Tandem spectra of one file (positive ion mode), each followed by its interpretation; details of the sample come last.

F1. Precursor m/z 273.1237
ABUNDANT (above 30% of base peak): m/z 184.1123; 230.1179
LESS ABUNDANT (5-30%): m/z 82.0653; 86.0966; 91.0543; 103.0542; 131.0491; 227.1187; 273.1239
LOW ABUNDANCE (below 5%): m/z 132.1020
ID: C15H17N2O3+; most likely C15H16N2O3 as [M+H]+. No structure assigned. RT = 7.8 min

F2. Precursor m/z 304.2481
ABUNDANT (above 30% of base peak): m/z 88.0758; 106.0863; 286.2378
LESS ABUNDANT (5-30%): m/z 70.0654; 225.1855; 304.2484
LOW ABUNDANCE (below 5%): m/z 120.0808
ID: Fragment formulas: 286.2378 C16H32NO3+, 106.0863 C4H12NO2+, 88.0758 C4H10NO+, 70.0654 C4H8N+. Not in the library, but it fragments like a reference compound (O=C(CCCCCCCCCO)N(CCO)CCO) offset by +28.0313 = +C2H4. 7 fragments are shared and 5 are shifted. Formula C16H33NO4, [M+H]+. Probably C2H4 more (chain two carbons longer, or two methyls); the site is not known. The scaffold is a hypothesis. RT = 7.8 min

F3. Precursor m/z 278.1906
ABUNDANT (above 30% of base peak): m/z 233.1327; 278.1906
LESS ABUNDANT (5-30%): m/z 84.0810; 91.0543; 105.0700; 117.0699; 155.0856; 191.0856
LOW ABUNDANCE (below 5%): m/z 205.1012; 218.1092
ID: Amitriptyline, C20H23N, [M+H]+, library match (level 2). SMILES CN(C)CCC=C1c2ccccc2CCc2ccccc21. RT = 7.8 min

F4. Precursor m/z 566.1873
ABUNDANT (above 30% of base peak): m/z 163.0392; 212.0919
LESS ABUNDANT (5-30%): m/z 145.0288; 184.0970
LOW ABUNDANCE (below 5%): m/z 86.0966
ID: Formula only (level 4): ion C26H32NO13+; adduct uncertain. RT = 7.9 min

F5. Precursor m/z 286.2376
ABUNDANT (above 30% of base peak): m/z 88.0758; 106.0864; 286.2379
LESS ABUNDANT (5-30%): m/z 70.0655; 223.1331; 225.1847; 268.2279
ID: Ion formula C16H32NO3+; adduct and structure open. RT = 7.9 min

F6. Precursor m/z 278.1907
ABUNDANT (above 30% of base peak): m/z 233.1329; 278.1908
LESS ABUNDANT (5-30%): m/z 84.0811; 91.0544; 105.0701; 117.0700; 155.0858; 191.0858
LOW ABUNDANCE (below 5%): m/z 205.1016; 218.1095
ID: [M+H]+, C20H23N, CN(C)CCC=C1c2ccccc2CCc2ccccc21, Amitriptyline [level 2]. RT = 7.9 min

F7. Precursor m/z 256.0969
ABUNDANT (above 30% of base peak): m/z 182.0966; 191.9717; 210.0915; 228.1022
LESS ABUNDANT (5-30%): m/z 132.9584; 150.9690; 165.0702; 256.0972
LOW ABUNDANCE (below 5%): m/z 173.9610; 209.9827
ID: Peaks explained: 228.1022 C14H14NO2+, 210.0915 C14H12NO+, 182.0966 C13H12N+. Ion formula C15H14NO3+; adduct and structure open. RT = 7.9 min.
Ranked candidates for C15H13NO3 [M+H]+: O=Cc1ccc2n1C(Cc1ccccc1)C(=O)OC2 38% | something else 62%

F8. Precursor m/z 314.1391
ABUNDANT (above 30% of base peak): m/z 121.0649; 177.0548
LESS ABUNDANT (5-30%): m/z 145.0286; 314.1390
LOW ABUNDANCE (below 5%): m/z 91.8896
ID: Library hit: feruloyltyramine; C18H19NO4; [M+H]+; COc1cc(C=CC(=O)NCCc2ccc(O)cc2)ccc1O. RT = 7.9 min

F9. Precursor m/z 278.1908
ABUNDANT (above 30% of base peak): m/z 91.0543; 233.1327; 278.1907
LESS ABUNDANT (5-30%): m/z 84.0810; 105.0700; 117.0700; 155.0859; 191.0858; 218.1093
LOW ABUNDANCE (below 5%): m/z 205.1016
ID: Peaks explained: 233.1327 C18H17+, 91.0543 C7H7+. [M+H]+, C20H23N, CN(C)CCC=C1c2ccccc2CCc2ccccc21, Amitriptyline [level 2]. RT = 8.0 min

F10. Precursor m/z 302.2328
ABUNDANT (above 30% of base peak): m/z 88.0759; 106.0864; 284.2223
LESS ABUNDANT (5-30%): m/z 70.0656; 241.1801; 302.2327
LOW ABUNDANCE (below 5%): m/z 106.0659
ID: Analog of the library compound (O=C(CCCCCCCCCO)N(CCO)CCO); mass difference +26.0157, +C2H2. (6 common, 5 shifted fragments) Formula C16H31NO4, [M+H]+. Reads as C2H2 more (two carbons and a double bond). The link is tentative. RT = 8.1 min

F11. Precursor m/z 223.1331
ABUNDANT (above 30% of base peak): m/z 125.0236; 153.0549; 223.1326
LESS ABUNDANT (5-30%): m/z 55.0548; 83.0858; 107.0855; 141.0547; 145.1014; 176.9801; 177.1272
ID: Fragments: 177.1272 C12H17O+, 153.0549 C8H9O3+, 141.0547 C7H9O3+, 125.0236 C6H5O3+, 83.0858 C6H11+, 55.0548 C4H7+. Ion formula C13H19O3+; adduct and structure open. RT = 8.1 min

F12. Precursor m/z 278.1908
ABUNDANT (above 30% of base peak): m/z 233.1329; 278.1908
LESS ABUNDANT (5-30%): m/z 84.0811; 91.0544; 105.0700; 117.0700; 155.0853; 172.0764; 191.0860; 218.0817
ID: Neutral losses: C2H7N (dimethylamine or ethylamine) to 233.1329. Marker ions: 91.0544 benzyl/tropylium. Putatively Amitriptyline (C20H23N, [M+H]+): CN(C)CCC=C1c2ccccc2CCc2ccccc21. RT = 8.1 min

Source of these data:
Source given for the study: 818|Bacteroides thetaiotaomicron
MS platform: Q Exactive
Study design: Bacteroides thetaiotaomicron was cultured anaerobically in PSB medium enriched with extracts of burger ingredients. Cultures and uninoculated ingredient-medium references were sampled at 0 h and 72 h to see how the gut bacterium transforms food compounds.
Medium: PSB
Extract: C18 SPE, methanol-water (1:1)
Treatment: Fries extract
Time: 72 h
Method: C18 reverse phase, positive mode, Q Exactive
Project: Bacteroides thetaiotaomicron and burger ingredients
